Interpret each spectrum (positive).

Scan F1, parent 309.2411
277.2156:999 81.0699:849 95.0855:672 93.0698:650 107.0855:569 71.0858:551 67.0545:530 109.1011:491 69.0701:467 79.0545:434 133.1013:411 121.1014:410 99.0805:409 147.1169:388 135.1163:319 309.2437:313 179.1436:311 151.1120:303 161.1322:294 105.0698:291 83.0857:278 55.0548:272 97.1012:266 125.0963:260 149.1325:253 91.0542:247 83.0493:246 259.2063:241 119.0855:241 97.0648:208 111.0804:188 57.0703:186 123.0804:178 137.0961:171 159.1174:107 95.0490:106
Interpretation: Composition C19H33O3+; not identified further. Likely class: Fatty Acyls. Confidence 0.90. Eluted at 270 s.
Assigned peaks: m/z 55.0548 C4H7+; m/z 57.0703 C4H9+; m/z 67.0545 C5H7+; m/z 69.0701 C5H9+; m/z 71.0858 C5H11+; m/z 79.0545 C6H7+; m/z 81.0699 C6H9+; m/z 83.0493 C5H7O+; m/z 83.0857 C6H11+; m/z 91.0542 C7H7+; m/z 93.0698 C7H9+; m/z 95.0490 C6H7O+; m/z 95.0855 C7H11+; m/z 97.0648 C6H9O+; m/z 97.1012 C7H13+; m/z 99.0805 C6H11O+; m/z 105.0698 C8H9+; m/z 107.0855 C8H11+; m/z 109.1011 C8H13+; m/z 111.0804 C7H11O+; m/z 119.0855 C9H11+; m/z 121.1014 C9H13+; m/z 123.0804 C8H11O+; m/z 125.0963 C8H13O+; m/z 133.1013 C10H13+; m/z 135.1163 C10H15+; m/z 137.0961 C9H13O+; m/z 147.1169 C11H15+; m/z 149.1325 C11H17+; m/z 151.1120 C10H15O+; m/z 159.1174 C12H15+; m/z 161.1322 C12H17+; m/z 179.1436 C12H19O+; m/z 259.2063 C18H27O+ loss of CH6O2; m/z 277.2156 C18H29O2+ loss of CH4O; m/z 309.2437 C19H33O3+ precursor

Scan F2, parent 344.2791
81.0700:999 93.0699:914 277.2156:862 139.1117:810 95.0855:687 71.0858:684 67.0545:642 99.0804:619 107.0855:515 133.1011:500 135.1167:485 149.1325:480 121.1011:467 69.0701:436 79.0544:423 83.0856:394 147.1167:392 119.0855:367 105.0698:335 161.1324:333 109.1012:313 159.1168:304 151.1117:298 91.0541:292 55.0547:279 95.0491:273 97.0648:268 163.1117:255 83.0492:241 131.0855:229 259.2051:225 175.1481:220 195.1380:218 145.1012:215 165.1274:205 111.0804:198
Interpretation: Composition C19H38NO4+; not identified further. Likely class: Fatty Acyls. Confidence 1.00. Eluted at 272 s.
Assigned peaks: m/z 55.0547 C4H7+; m/z 67.0545 C5H7+; m/z 69.0701 C5H9+; m/z 71.0858 C5H11+; m/z 79.0544 C6H7+; m/z 81.0700 C6H9+; m/z 83.0492 C5H7O+; m/z 83.0856 C6H11+; m/z 91.0541 C7H7+; m/z 93.0699 C7H9+; m/z 95.0491 C6H7O+; m/z 95.0855 C7H11+; m/z 97.0648 C6H9O+; m/z 99.0804 C6H11O+; m/z 105.0698 C8H9+; m/z 107.0855 C8H11+; m/z 109.1012 C8H13+; m/z 111.0804 C7H11O+; m/z 119.0855 C9H11+; m/z 121.1011 C9H13+; m/z 131.0855 C10H11+; m/z 133.1011 C10H13+; m/z 135.1167 C10H15+; m/z 139.1117 C9H15O+; m/z 145.1012 C11H13+; m/z 147.1167 C11H15+; m/z 149.1325 C11H17+; m/z 151.1117 C10H15O+; m/z 159.1168 C12H15+; m/z 161.1324 C12H17+; m/z 163.1117 C11H15O+; m/z 165.1274 C11H17O+; m/z 175.1481 C13H19+; m/z 259.2051 C18H27O+ loss of CH11NO3; m/z 277.2156 C18H29O2+ loss of CH9NO2

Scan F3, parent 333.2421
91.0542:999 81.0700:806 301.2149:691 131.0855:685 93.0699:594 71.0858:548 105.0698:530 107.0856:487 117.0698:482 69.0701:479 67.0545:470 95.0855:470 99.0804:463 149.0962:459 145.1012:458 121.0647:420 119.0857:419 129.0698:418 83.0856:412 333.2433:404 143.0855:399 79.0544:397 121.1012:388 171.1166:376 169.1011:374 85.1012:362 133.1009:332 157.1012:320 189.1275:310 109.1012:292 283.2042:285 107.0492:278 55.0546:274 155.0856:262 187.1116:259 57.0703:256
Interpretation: Composition C21H33O3+; not identified further. Confidence 1.00. Eluted at 271 s.
Assigned peaks: m/z 55.0546 C4H7+; m/z 57.0703 C4H9+; m/z 67.0545 C5H7+; m/z 69.0701 C5H9+; m/z 71.0858 C5H11+; m/z 79.0544 C6H7+; m/z 81.0700 C6H9+; m/z 83.0856 C6H11+; m/z 85.1012 C6H13+; m/z 91.0542 C7H7+; m/z 93.0699 C7H9+; m/z 95.0855 C7H11+; m/z 99.0804 C6H11O+; m/z 105.0698 C8H9+; m/z 107.0492 C7H7O+; m/z 107.0856 C8H11+; m/z 109.1012 C8H13+; m/z 117.0698 C9H9+; m/z 119.0857 C9H11+; m/z 121.0647 C8H9O+; m/z 121.1012 C9H13+; m/z 129.0698 C10H9+; m/z 131.0855 C10H11+; m/z 133.1009 C10H13+; m/z 143.0855 C11H11+; m/z 145.1012 C11H13+; m/z 149.0962 C10H13O+; m/z 155.0856 C12H11+; m/z 157.1012 C12H13+; m/z 169.1011 C13H13+; m/z 171.1166 C13H15+; m/z 187.1116 C13H15O+; m/z 189.1275 C13H17O+; m/z 283.2042 C20H27O+ loss of CH6O2; m/z 301.2149 C20H29O2+ loss of CH4O; m/z 333.2433 C21H33O3+ precursor

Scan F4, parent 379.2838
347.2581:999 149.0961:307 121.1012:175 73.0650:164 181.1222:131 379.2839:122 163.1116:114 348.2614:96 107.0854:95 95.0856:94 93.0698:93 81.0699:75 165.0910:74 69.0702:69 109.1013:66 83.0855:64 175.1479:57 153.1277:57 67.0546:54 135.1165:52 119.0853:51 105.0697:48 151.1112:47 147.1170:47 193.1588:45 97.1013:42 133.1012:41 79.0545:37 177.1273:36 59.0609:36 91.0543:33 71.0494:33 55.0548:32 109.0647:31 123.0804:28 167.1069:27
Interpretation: Composition C23H39O4+; not identified further. Confidence 0.99. Eluted at 272 s.
Assigned peaks: m/z 67.0546 C5H7+; m/z 69.0702 C5H9+; m/z 73.0650 C4H9O+; m/z 81.0699 C6H9+; m/z 83.0855 C6H11+; m/z 93.0698 C7H9+; m/z 95.0856 C7H11+; m/z 97.1013 C7H13+; m/z 105.0697 C8H9+; m/z 107.0854 C8H11+; m/z 109.1013 C8H13+; m/z 119.0853 C9H11+; m/z 121.1012 C9H13+; m/z 133.1012 C10H13+; m/z 135.1165 C10H15+; m/z 147.1170 C11H15+; m/z 149.0961 C10H13O+; m/z 151.1112 C10H15O+; m/z 153.1277 C10H17O+; m/z 163.1116 C11H15O+; m/z 165.0910 C10H13O2+; m/z 175.1479 C13H19+; m/z 181.1222 C11H17O2+; m/z 193.1588 C13H21O+; m/z 347.2581 C22H35O3+ loss of CH4O; m/z 379.2839 C23H39O4+ precursor

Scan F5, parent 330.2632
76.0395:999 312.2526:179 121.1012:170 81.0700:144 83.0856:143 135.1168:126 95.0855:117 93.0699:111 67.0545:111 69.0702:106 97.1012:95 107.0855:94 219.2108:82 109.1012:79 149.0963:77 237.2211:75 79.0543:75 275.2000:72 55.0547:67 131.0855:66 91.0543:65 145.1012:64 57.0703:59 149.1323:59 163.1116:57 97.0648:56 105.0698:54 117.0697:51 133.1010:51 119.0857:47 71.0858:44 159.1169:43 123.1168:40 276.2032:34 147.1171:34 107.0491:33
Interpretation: Level 3: C18H35NO4 | [M+H]+ | 3-hydroxyhexadecanoyl glycine or isomer | C(CCCC)CCCCCCCCC(O)CC(=O)NCC(=O)O The spectrum does not place double bonds or branches. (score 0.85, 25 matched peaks). Eluted at 270 s.
Assigned peaks: m/z 55.0547 C4H7+; m/z 57.0703 C4H9+; m/z 67.0545 C5H7+; m/z 69.0702 C5H9+; m/z 71.0858 C5H11+; m/z 76.0395 C2H6NO2+; m/z 79.0543 C6H7+; m/z 81.0700 C6H9+; m/z 83.0856 C6H11+; m/z 93.0699 C7H9+; m/z 95.0855 C7H11+; m/z 97.0648 C6H9O+; m/z 97.1012 C7H13+; m/z 107.0855 C8H11+; m/z 109.1012 C8H13+; m/z 121.1012 C9H13+; m/z 123.1168 C9H15+; m/z 135.1168 C10H15+; m/z 149.1323 C11H17+; m/z 219.2108 C16H27+; m/z 237.2211 C16H29O+ loss of C2H7NO3; m/z 312.2526 C18H34NO3+ loss of H2O

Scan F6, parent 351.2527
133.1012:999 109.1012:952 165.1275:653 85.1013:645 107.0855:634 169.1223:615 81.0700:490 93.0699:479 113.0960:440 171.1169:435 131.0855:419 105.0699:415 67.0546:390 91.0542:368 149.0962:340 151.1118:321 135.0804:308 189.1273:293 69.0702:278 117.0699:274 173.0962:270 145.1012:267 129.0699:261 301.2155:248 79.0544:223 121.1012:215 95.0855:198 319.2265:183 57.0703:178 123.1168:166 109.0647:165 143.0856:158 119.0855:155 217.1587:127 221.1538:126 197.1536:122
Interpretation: Composition C21H35O4+; not identified further. Confidence 1.00. Eluted at 272 s.
Assigned peaks: m/z 57.0703 C4H9+; m/z 67.0546 C5H7+; m/z 69.0702 C5H9+; m/z 79.0544 C6H7+; m/z 81.0700 C6H9+; m/z 85.1013 C6H13+; m/z 91.0542 C7H7+; m/z 93.0699 C7H9+; m/z 95.0855 C7H11+; m/z 105.0699 C8H9+; m/z 107.0855 C8H11+; m/z 109.0647 C7H9O+; m/z 109.1012 C8H13+; m/z 113.0960 C7H13O+; m/z 117.0699 C9H9+; m/z 119.0855 C9H11+; m/z 121.1012 C9H13+; m/z 123.1168 C9H15+; m/z 129.0699 C10H9+; m/z 131.0855 C10H11+; m/z 133.1012 C10H13+; m/z 135.0804 C9H11O+; m/z 143.0856 C11H11+; m/z 145.1012 C11H13+; m/z 149.0962 C10H13O+; m/z 151.1118 C10H15O+; m/z 165.1275 C11H17O+; m/z 169.1223 C10H17O2+; m/z 171.1169 C13H15+; m/z 173.0962 C12H13O+; m/z 189.1273 C13H17O+; m/z 197.1536 C12H21O2+; m/z 217.1587 C15H21O+; m/z 221.1538 C14H21O2+; m/z 301.2155 C20H29O2+ loss of CH6O2; m/z 319.2265 C20H31O3+ loss of CH4O

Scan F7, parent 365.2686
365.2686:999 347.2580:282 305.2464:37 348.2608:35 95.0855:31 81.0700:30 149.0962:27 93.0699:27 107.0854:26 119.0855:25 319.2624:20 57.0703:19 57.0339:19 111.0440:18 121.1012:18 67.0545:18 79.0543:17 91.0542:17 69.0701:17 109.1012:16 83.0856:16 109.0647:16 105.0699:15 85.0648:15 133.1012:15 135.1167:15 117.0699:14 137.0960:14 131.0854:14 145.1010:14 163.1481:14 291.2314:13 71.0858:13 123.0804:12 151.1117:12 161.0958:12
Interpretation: C22H37O4+; most likely C22H36O4 as [M+H]+. No structure assigned. Confidence 0.74. Eluted at 271 s.
Assigned peaks: m/z 57.0339 C3H5O+; m/z 57.0703 C4H9+; m/z 67.0545 C5H7+; m/z 69.0701 C5H9+; m/z 71.0858 C5H11+; m/z 79.0543 C6H7+; m/z 81.0700 C6H9+; m/z 83.0856 C6H11+; m/z 85.0648 C5H9O+; m/z 91.0542 C7H7+; m/z 93.0699 C7H9+; m/z 95.0855 C7H11+; m/z 105.0699 C8H9+; m/z 107.0854 C8H11+; m/z 109.0647 C7H9O+; m/z 109.1012 C8H13+; m/z 111.0440 C6H7O2+; m/z 117.0699 C9H9+; m/z 119.0855 C9H11+; m/z 121.1012 C9H13+; m/z 123.0804 C8H11O+; m/z 131.0854 C10H11+; m/z 133.1012 C10H13+; m/z 135.1167 C10H15+; m/z 137.0960 C9H13O+; m/z 145.1010 C11H13+; m/z 149.0962 C10H13O+; m/z 151.1117 C10H15O+; m/z 161.0958 C11H13O+; m/z 163.1481 C12H19+; m/z 291.2314 C19H31O2+ loss of C3H6O2; m/z 305.2464 C20H33O2+ loss of C2H4O2; m/z 319.2624 C21H35O2+ loss of CH2O2; m/z 347.2580 C22H35O3+ loss of H2O; m/z 365.2686 C22H37O4+ precursor

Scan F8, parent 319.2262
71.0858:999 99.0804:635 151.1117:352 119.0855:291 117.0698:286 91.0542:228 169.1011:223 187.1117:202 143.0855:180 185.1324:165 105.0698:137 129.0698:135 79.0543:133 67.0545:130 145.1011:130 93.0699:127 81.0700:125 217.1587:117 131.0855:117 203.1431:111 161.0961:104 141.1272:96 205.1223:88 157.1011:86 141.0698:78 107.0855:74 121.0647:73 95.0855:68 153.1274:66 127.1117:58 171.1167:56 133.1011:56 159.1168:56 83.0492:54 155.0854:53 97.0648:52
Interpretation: Composition C20H31O3+; not identified further. Confidence 1.00. May be an in-source fragment of F6. Eluted at 271 s.
Assigned peaks: m/z 67.0545 C5H7+; m/z 71.0858 C5H11+; m/z 79.0543 C6H7+; m/z 81.0700 C6H9+; m/z 83.0492 C5H7O+; m/z 91.0542 C7H7+; m/z 93.0699 C7H9+; m/z 95.0855 C7H11+; m/z 97.0648 C6H9O+; m/z 99.0804 C6H11O+; m/z 105.0698 C8H9+; m/z 107.0855 C8H11+; m/z 117.0698 C9H9+; m/z 119.0855 C9H11+; m/z 121.0647 C8H9O+; m/z 127.1117 C8H15O+; m/z 129.0698 C10H9+; m/z 131.0855 C10H11+; m/z 133.1011 C10H13+; m/z 141.0698 C11H9+; m/z 141.1272 C9H17O+; m/z 143.0855 C11H11+; m/z 145.1011 C11H13+; m/z 151.1117 C10H15O+; m/z 153.1274 C10H17O+; m/z 155.0854 C12H11+; m/z 157.1011 C12H13+; m/z 159.1168 C12H15+; m/z 161.0961 C11H13O+; m/z 169.1011 C13H13+; m/z 171.1167 C13H15+; m/z 185.1324 C14H17+; m/z 187.1117 C13H15O+; m/z 203.1431 C14H19O+; m/z 205.1223 C13H17O2+; m/z 217.1587 C15H21O+

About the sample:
Source given for the study: environmental samples
Mass spectrometer: Q Exactive
Preparation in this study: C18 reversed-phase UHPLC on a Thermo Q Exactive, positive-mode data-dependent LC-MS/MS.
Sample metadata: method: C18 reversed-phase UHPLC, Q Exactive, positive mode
Project: EMP 500 Metabolomics
